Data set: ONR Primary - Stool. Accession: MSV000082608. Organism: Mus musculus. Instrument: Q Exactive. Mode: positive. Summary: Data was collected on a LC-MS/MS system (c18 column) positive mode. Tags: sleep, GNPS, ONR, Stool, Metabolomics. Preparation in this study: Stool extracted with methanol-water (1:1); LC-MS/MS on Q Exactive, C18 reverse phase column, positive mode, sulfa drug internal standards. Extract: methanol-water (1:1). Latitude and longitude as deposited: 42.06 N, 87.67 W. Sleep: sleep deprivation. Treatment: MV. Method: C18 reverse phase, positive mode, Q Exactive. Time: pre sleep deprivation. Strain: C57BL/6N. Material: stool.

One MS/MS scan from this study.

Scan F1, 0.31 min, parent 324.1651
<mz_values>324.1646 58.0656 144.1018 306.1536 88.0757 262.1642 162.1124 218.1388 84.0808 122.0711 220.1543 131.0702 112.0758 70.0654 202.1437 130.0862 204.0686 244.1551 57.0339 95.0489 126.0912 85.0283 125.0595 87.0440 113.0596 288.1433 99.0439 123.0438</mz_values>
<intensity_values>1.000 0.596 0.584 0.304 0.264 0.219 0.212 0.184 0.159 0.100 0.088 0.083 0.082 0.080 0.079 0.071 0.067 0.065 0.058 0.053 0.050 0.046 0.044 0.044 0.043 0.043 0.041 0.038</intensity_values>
<annotation>"precursor" "C3H8N+" "C7H14NO2+" "C13H24NO7+" "C4H10NO+" "C12H24NO5+" "C7H16NO3+" "C10H20NO4+" "C5H10N+" "" "C10H22NO4+" "C6H11O3+" "C6H10NO+" "C4H8N+" "C10H20NO3+" "C6H12NO2+" "" "C12H22NO4+" "C3H5O+" "C6H7O+" "C7H12NO+" "C4H5O2+" "C7H9O2+" "C4H7O2+" "C6H9O2+" "C13H22NO6+" "C5H7O2+" "C7H7O2+"</annotation>
Assignment: Ion formula probably C13H26NO8+.
